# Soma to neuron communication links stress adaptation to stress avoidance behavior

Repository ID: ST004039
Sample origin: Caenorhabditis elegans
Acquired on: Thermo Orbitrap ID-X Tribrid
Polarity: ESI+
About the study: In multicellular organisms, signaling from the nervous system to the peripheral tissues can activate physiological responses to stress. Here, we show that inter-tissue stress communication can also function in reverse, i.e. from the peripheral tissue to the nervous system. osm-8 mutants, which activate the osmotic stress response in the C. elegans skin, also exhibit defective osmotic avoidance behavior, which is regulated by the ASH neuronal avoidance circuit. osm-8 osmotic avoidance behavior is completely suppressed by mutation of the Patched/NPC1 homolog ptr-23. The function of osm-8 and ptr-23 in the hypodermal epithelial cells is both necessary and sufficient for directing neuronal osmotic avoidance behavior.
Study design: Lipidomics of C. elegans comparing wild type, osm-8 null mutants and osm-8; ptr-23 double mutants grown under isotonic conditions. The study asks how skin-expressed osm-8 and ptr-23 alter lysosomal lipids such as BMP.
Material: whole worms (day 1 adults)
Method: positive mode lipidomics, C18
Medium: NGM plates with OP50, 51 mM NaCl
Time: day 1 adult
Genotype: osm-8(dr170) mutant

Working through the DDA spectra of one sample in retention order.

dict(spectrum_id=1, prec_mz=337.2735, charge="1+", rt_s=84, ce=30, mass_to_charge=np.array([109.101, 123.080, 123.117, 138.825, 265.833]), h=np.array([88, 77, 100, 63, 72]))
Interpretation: The ion is C21H37O3+. Estimated probability 1.00.
Chance of each structure for C21H38O4 [M+H-H2O]+: Rioprostil, CCCCC(C)(O)CC=CC1C(O)CC(=O)C1CCCCCCCO, p=0.30; CC(C)=CCC(C)(O)C(C)CCCC1(C)OCC(=CCO)CCC1O, p=0.03; other, p=0.67
Annotated peaks: m/z 123.117 C9H15+; m/z 123.080 C8H11O+; m/z 109.101 C8H13+

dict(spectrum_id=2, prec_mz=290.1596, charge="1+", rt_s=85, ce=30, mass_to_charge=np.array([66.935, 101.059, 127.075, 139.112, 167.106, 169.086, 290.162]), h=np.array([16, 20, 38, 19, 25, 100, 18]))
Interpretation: Ion C13H24NO6+, likely [M+NH4]+ of C13H20O6; structure open. Estimated probability 0.82.
Annotated peaks: m/z 290.162 C13H24NO6+ precursor; m/z 169.086 C9H13O3+; m/z 167.106 C10H15O2+; m/z 139.112 C9H15O+; m/z 127.075 C7H11O2+; m/z 101.059 C5H9O2+

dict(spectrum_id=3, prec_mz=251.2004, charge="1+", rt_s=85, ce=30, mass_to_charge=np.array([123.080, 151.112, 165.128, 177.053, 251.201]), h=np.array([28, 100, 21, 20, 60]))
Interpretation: The ion is C16H27O2+. Estimated probability 0.98.
Annotated peaks: m/z 251.201 C16H27O2+ precursor; m/z 165.128 C11H17O+ (C5H10O lost); m/z 151.112 C10H15O+; m/z 123.080 C8H11O+

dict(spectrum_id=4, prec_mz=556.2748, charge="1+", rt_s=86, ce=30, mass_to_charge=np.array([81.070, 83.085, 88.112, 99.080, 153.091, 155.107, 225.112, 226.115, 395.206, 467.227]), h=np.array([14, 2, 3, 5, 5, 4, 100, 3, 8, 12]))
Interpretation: Ion C27H42NO11+, likely [M+NH4]+ of C27H38O11; structure open. Class: Carboxylic acids and derivatives. Estimated probability 0.86.
Chance of each structure for C27H38O11 [M+NH4]+: C=CC(=O)OCC(CC)(COCCC(=O)OCC(CC)(COC(=O)C=C)COC(=O)C=C)COC(=O)C=C, p=0.46; C=CC(=O)OCCC(=O)OCC(CC)(COCC(CC)(COC(=O)C=C)COC(=O)C=C)COC(=O)C=C (in silico), p=0.04; other, p=0.50
Annotated peaks: m/z 467.227 C24H35O9+ (C3H7NO2 lost); m/z 395.206 C21H31O7+; m/z 225.112 C12H17O4+; m/z 153.091 C9H13O2+; m/z 99.080 C6H11O+; m/z 81.070 C6H9+

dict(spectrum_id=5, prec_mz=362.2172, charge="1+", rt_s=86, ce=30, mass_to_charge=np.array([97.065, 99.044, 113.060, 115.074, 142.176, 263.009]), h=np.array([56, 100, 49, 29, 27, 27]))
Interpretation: The ion is C17H32NO7+. Estimated probability 0.97.
Chance of each structure for C17H28O7 [M+NH4]+: [6-oxo-6-(2-prop-2-enoyloxyethoxy)hexyl] 6-hydroxyhexanoate, C=CC(=O)OCCOC(=O)CCCCCOC(=O)CCCCCO, p=0.11; C=CC(=O)OCCCOC(C1COC(C)(C)O1)C1COC(C)(C)O1, p=0.04; other, p=0.85
Annotated peaks: m/z 115.074 C6H11O2+; m/z 113.060 C6H9O2+; m/z 99.044 C5H7O2+; m/z 97.065 C6H9O+

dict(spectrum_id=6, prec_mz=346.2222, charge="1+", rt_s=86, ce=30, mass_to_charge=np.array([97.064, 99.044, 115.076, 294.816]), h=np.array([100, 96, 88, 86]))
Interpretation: The ion is C17H32NO6+. Estimated probability 0.94.
Annotated peaks: m/z 115.076 C6H11O2+; m/z 99.044 C5H7O2+; m/z 97.064 C6H9O+

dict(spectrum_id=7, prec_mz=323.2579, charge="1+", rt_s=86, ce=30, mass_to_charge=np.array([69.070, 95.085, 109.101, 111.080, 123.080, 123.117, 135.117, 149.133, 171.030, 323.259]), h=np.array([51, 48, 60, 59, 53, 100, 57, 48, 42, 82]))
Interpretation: The ion is C20H35O3+. Class: Prenol lipids. Estimated probability 0.99.
Chance of each structure for C20H34O3 [M+H]+: CC1CCC2C(C)(C)CCCC2(C)C12CCC(C)(CC(=O)O)O2, p=0.13; other, p=0.87
Annotated peaks: m/z 323.259 C20H35O3+ precursor; m/z 135.117 C10H15+; m/z 123.117 C9H15+; m/z 123.080 C8H11O+; m/z 111.080 C7H11O+; m/z 109.101 C8H13+; m/z 95.085 C7H11+; m/z 69.070 C5H9+

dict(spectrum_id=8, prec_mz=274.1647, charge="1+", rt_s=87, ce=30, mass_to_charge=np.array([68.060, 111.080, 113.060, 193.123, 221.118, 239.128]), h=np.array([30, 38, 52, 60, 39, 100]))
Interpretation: Ion C13H24NO5+, likely [M+NH4]+ of C13H20O5; structure open. Estimated probability 0.96.
Annotated peaks: m/z 239.128 C13H19O4+ (H2O + NH3 lost); m/z 113.060 C6H9O2+; m/z 111.080 C7H11O+

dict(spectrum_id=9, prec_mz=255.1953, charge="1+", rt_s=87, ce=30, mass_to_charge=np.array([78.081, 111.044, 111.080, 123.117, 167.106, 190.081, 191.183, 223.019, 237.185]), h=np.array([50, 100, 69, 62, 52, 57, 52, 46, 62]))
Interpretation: The ion is C15H27O3+. Estimated probability 0.93.
Chance of each structure for C15H26O3 [M+H]+: Diaporol I, CC1(C)CCCC2(C)C1CCC(C)(O)C2C(=O)O, p=0.09; Drim-8-en-6beta,7beta,11-triol, CC1=C(CO)C2(C)CCCC(C)(C)C2C(O)C1O, p=0.03; CCCCCCC12OC1(C(=O)O)CCCC2CC, p=0.03; other, p=0.85
Annotated peaks: m/z 237.185 C15H25O2+ (H2O lost); m/z 167.106 C10H15O2+ (C5H12O lost); m/z 123.117 C9H15+; m/z 111.080 C7H11O+; m/z 111.044 C6H7O2+

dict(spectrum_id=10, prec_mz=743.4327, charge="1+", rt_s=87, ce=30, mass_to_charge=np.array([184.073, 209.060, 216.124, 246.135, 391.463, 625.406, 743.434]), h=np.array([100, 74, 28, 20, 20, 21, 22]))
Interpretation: No confident match or formula.

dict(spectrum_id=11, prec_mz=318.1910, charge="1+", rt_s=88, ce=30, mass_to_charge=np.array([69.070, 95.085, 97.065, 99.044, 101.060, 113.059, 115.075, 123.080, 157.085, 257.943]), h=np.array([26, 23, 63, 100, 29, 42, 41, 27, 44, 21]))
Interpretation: Ion formula probably C15H28NO6+. Estimated probability 0.87.
Annotated peaks: m/z 157.085 C8H13O3+; m/z 123.080 C8H11O+; m/z 115.075 C6H11O2+; m/z 113.059 C6H9O2+; m/z 101.060 C5H9O2+; m/z 99.044 C5H7O2+; m/z 97.065 C6H9O+; m/z 95.085 C7H11+; m/z 69.070 C5H9+

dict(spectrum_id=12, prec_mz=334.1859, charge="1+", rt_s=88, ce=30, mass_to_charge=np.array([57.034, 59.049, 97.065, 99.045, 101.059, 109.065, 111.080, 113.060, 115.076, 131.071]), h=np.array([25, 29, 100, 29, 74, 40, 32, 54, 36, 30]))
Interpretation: The ion is C15H28NO7+. Estimated probability 0.98.
Annotated peaks: m/z 131.071 C6H11O3+; m/z 115.076 C6H11O2+; m/z 113.060 C6H9O2+; m/z 111.080 C7H11O+; m/z 109.065 C7H9O+; m/z 101.059 C5H9O2+; m/z 99.045 C5H7O2+; m/z 97.065 C6H9O+; m/z 59.049 C3H7O+; m/z 57.034 C3H5O+

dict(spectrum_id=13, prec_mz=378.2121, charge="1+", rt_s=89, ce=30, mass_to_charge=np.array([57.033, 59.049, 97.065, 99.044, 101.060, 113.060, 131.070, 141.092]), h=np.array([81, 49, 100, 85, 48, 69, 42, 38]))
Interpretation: Ion C17H32NO8+, likely [M+NH4]+ of C17H28O8; structure open. Estimated probability 0.88.
Chance of each structure for C17H28O8 [M+NH4]+: C(OCC(COCC1CO1)(COCC1CO1)COCC1CO1)C1CO1, p=0.28; CCC(=O)OCC(COC(=O)CC)(COC(=O)CC)COC(=O)CC, p=0.05; other, p=0.67
Annotated peaks: m/z 141.092 C8H13O2+; m/z 131.070 C6H11O3+; m/z 113.060 C6H9O2+; m/z 101.060 C5H9O2+; m/z 99.044 C5H7O2+; m/z 97.065 C6H9O+; m/z 59.049 C3H7O+; m/z 57.033 C3H5O+

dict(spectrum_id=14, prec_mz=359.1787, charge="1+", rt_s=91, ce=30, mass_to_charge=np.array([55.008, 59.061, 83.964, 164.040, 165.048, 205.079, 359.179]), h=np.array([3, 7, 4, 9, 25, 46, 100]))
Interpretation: Best formula C20H26N2O2S as [M+H]+; not identified further.
Annotated peaks: m/z 359.179 C20H27N2O2S+ precursor; m/z 205.079 C11H13N2S+; m/z 165.048 C8H9N2S+; m/z 164.040 C8H8N2S+•; m/z 59.061 C2H7N2+

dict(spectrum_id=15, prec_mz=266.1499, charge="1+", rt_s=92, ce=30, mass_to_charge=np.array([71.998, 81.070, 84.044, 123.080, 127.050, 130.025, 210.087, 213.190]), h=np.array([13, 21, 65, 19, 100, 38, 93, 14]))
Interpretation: Ion C13H20N3O3+, likely [M+H]+ of C13H19N3O3; structure open. Estimated probability 0.77.
Chance of each structure for C13H19N3O3 [M+H]+: C=CCn1c(=O)n(CC=C)c(=O)n(C(C)(C)C)c1=O (in silico), p=0.10; 1-butyl-3,5-bis(prop-2-enyl)-1,3,5-triazinane-2,4,6-trione, C=CCn1c(=O)n(CC=C)c(=O)n(CCCC)c1=O, p=0.04; other, p=0.86
Annotated peaks: m/z 210.087 C9H12N3O3+ (C4H8 lost); m/z 130.025 C3H4N3O3+; m/z 127.050 C5H7N2O2+; m/z 123.080 C8H11O+; m/z 84.044 C4H6NO+; m/z 81.070 C6H9+

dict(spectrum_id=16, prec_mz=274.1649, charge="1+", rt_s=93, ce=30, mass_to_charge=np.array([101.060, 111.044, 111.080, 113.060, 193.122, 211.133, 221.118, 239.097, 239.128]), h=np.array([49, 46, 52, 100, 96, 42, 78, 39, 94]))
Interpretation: Ion C13H24NO5+, likely [M+NH4]+ of C13H20O5; structure open. Estimated probability 0.95.
Chance of each structure for C13H20O5 [M+NH4]+: CC1CC(C)(C2OC(=O)C(C)C(O)C2C)OC1=O, p=0.20; CC(=O)C1(C)CC2(O)CC(C)(C(C)=O)OC2(C)O1, p=0.08; other, p=0.72
Annotated peaks: m/z 239.128 C13H19O4+ (H2O + NH3 lost); m/z 211.133 C12H19O3+ (CH5NO2 lost); m/z 193.122 C12H17O2+ (CH7NO3 lost); m/z 113.060 C6H9O2+; m/z 111.080 C7H11O+; m/z 111.044 C6H7O2+; m/z 101.060 C5H9O2+

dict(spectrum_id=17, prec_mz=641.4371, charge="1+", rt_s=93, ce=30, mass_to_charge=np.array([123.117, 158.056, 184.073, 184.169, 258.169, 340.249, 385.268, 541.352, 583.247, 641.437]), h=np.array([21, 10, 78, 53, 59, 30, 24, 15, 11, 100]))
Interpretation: Not annotated.

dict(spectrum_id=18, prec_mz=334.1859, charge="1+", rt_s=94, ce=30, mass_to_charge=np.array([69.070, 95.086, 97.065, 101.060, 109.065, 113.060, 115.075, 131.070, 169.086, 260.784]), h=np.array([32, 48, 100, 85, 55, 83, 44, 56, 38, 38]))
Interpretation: The ion is C15H28NO7+. Estimated probability 0.97.
Annotated peaks: m/z 169.086 C9H13O3+; m/z 131.070 C6H11O3+; m/z 115.075 C6H11O2+; m/z 113.060 C6H9O2+; m/z 109.065 C7H9O+; m/z 101.060 C5H9O2+; m/z 97.065 C6H9O+; m/z 95.086 C7H11+; m/z 69.070 C5H9+

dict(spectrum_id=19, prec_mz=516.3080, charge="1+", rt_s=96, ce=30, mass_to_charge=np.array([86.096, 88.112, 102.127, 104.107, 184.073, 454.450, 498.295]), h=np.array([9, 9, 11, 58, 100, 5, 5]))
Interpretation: Level 3: LPC 18:4 | C26H46NO7P | [M+H]+.
Annotated peaks: m/z 184.073 C5H15NO4P+; m/z 104.107 C5H14NO+; m/z 102.127 C6H16N+; m/z 88.112 C5H14N+; m/z 86.096 C5H12N+

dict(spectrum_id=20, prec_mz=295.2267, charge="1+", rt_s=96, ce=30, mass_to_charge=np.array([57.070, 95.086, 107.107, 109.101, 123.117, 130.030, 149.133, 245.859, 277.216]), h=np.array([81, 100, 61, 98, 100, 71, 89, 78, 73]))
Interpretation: The ion is C18H31O3+. Estimated probability 0.99.
Annotated peaks: m/z 277.216 C18H29O2+ (H2O lost); m/z 149.133 C11H17+; m/z 123.117 C9H15+; m/z 109.101 C8H13+; m/z 95.086 C7H11+; m/z 57.070 C4H9+

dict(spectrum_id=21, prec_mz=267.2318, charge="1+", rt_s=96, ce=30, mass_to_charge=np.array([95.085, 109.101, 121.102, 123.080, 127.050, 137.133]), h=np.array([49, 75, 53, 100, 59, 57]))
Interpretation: The ion is C17H31O2+. Class: Prenol lipids. Estimated probability 0.99.
Chance of each structure for C17H30O2 [M+H]+: Hydroprene, CCOC(=O)C=C(C)C=CCC(C)CCCC(C)C, p=0.46; [(2Z)-3,7-dimethylocta-2,6-dienyl] 4-methylhexanoate, CCC(C)CCC(=O)OCC=C(C)CCC=C(C)C, p=0.05; COC1CCCC(C2(C)C3CCC(C3)C2(C)C)C1O, p=0.03; other, p=0.46
Annotated peaks: m/z 137.133 C10H17+; m/z 123.080 C8H11O+; m/z 121.102 C9H13+; m/z 109.101 C8H13+; m/z 95.085 C7H11+

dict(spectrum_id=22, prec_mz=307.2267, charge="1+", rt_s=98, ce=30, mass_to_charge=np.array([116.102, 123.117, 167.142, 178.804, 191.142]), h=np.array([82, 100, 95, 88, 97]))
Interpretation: The ion is C19H31O3+. Estimated probability 0.92.
Annotated peaks: m/z 191.142 C13H19O+; m/z 167.142 C11H19O+; m/z 123.117 C9H15+

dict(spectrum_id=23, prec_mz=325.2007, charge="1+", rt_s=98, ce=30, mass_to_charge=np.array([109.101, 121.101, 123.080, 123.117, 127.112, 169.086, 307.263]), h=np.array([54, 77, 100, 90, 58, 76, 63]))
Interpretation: The ion is C18H29O5+. Estimated probability 0.93.
Annotated peaks: m/z 169.086 C9H13O3+; m/z 127.112 C8H15O+; m/z 123.117 C9H15+; m/z 123.080 C8H11O+; m/z 121.101 C9H13+; m/z 109.101 C8H13+

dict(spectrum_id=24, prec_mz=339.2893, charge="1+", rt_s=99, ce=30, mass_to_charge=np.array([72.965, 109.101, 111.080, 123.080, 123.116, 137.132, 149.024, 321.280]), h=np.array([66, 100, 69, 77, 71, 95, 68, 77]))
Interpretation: Ion C21H39O3+, likely [M+H]+ of C21H38O3; structure open. Estimated probability 0.91.
Chance of each structure for C21H38O3 [M+H]+: COC(=O)CC(C)CCC1C(C)(O)CCC2C(C)(C)CCCC21C, p=0.19; CC(CCOC=O)CCC1C(C)(O)CCC2C(C)(C)CCCC21C, p=0.03; other, p=0.78
Annotated peaks: m/z 137.132 C10H17+; m/z 123.116 C9H15+; m/z 123.080 C8H11O+; m/z 111.080 C7H11O+; m/z 109.101 C8H13+

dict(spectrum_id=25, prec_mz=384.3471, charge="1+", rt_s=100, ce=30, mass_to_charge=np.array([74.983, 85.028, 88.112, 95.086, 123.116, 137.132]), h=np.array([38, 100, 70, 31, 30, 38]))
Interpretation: The ion is C23H46NO3+. Estimated probability 0.99.
Annotated peaks: m/z 137.132 C10H17+; m/z 123.116 C9H15+; m/z 95.086 C7H11+; m/z 88.112 C5H14N+; m/z 85.028 C4H5O2+

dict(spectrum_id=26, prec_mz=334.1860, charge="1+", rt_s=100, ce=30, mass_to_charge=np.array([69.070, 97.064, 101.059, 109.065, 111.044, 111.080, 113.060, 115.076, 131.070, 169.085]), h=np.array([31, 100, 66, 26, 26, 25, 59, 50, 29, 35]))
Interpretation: The ion is C15H28NO7+. Estimated probability 0.97.
Annotated peaks: m/z 169.085 C9H13O3+; m/z 131.070 C6H11O3+; m/z 115.076 C6H11O2+; m/z 113.060 C6H9O2+; m/z 111.080 C7H11O+; m/z 111.044 C6H7O2+; m/z 109.065 C7H9O+; m/z 101.059 C5H9O2+; m/z 97.064 C6H9O+; m/z 69.070 C5H9+

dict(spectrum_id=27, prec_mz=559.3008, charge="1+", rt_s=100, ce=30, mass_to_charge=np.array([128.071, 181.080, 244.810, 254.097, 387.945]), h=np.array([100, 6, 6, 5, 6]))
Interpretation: No confident match or formula.

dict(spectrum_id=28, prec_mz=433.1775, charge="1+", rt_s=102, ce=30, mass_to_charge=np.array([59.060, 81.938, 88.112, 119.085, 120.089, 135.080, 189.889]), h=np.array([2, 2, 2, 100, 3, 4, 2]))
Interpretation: No annotation.

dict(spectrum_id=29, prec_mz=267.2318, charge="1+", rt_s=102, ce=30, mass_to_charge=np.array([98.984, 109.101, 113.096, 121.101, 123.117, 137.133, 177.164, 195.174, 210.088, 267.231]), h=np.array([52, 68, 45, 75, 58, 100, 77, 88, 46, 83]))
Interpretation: The ion is C17H31O2+. Estimated probability 1.00.
Annotated peaks: m/z 267.231 C17H31O2+ precursor; m/z 195.174 C13H23O+ (C4H8O lost); m/z 177.164 C13H21+ (C4H10O2 lost); m/z 137.133 C10H17+; m/z 123.117 C9H15+; m/z 121.101 C9H13+; m/z 113.096 C7H13O+; m/z 109.101 C8H13+

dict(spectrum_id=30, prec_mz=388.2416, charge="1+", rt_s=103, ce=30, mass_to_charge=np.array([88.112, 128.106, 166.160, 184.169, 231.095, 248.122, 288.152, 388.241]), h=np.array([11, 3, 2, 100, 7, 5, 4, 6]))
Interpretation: C22H34N3OS+ fits the precursor and fragments; [M+H]+ of C22H33N3OS. Structure not assigned.
Annotated peaks: m/z 388.241 C22H34N3OS+ precursor; m/z 248.122 C13H18N3S+; m/z 231.095 C13H15N2S+; m/z 184.169 C11H22NO+; m/z 88.112 C5H14N+

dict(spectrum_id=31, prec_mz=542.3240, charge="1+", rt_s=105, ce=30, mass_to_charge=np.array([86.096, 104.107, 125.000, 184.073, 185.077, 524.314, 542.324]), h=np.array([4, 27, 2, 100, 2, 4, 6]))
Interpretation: Fragments are those of a lysophosphatidylcholine. Mass fits LPC 20:5, C28H48NO7P, as [M+H]+.
Annotated peaks: m/z 542.324 C28H49NO7P+ precursor; m/z 184.073 C5H15NO4P+; m/z 104.107 C5H14NO+; m/z 86.096 C5H12N+

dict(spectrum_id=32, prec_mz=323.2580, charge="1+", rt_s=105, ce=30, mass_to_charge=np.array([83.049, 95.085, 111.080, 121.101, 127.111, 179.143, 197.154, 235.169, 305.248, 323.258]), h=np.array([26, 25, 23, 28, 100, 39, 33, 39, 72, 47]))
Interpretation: The ion is C20H35O3+. Estimated probability 1.00.
Annotated peaks: m/z 323.258 C20H35O3+ precursor; m/z 235.169 C15H23O2+ (C5H12O lost); m/z 197.154 C12H21O2+; m/z 179.143 C12H19O+; m/z 127.111 C8H15O+; m/z 121.101 C9H13+; m/z 111.080 C7H11O+; m/z 95.085 C7H11+; m/z 83.049 C5H7O+

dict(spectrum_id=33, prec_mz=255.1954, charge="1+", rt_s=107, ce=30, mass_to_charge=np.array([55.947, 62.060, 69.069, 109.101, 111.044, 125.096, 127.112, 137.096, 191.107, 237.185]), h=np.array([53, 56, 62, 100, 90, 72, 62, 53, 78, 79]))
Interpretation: The ion is C15H27O3+. Estimated probability 0.97.
Annotated peaks: m/z 237.185 C15H25O2+ (H2O lost); m/z 137.096 C9H13O+; m/z 127.112 C8H15O+; m/z 125.096 C8H13O+; m/z 111.044 C6H7O2+; m/z 109.101 C8H13+; m/z 69.069 C5H9+

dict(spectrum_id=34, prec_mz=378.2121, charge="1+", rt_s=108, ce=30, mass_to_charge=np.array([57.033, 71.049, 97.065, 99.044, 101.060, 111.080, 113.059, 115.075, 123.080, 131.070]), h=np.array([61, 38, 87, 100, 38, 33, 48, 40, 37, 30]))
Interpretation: The ion is C17H32NO8+. Estimated probability 0.91.
Annotated peaks: m/z 131.070 C6H11O3+; m/z 123.080 C8H11O+; m/z 115.075 C6H11O2+; m/z 113.059 C6H9O2+; m/z 111.080 C7H11O+; m/z 101.060 C5H9O2+; m/z 99.044 C5H7O2+; m/z 97.065 C6H9O+; m/z 71.049 C4H7O+; m/z 57.033 C3H5O+

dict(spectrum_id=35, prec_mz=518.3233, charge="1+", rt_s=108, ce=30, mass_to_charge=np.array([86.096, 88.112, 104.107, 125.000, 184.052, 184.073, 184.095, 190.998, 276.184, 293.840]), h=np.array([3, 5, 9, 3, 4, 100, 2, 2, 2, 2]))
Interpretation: lysophosphatidylcholine; LPC 18:3; C26H48NO7P; [M+H]+.
Annotated peaks: m/z 184.073 C5H15NO4P+; m/z 104.107 C5H14NO+; m/z 88.112 C5H14N+

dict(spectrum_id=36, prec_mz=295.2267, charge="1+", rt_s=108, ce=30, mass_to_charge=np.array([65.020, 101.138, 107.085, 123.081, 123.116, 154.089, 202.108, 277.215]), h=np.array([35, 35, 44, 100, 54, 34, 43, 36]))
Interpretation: The ion is C18H31O3+. Estimated probability 0.99.
Annotated peaks: m/z 277.215 C18H29O2+ (H2O lost); m/z 123.116 C9H15+; m/z 123.081 C8H11O+; m/z 107.085 C8H11+

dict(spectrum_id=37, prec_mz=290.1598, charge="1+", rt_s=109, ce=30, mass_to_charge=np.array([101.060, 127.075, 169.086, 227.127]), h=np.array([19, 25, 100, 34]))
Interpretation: The ion is C13H24NO6+. Estimated probability 0.95.
Annotated peaks: m/z 227.127 C12H19O4+ (CH5NO2 lost); m/z 169.086 C9H13O3+; m/z 127.075 C7H11O2+; m/z 101.060 C5H9O2+

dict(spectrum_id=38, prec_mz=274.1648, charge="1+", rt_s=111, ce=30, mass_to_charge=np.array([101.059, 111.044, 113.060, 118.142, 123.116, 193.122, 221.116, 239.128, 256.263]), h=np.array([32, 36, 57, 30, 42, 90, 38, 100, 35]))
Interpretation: Ion C13H24NO5+, likely [M+NH4]+ of C13H20O5; structure open. Estimated probability 0.93.
Annotated peaks: m/z 239.128 C13H19O4+ (H2O + NH3 lost); m/z 221.116 C13H17O3+ (2 H2O + NH3 lost); m/z 193.122 C12H17O2+ (CH7NO3 lost); m/z 113.060 C6H9O2+; m/z 111.044 C6H7O2+; m/z 101.059 C5H9O2+
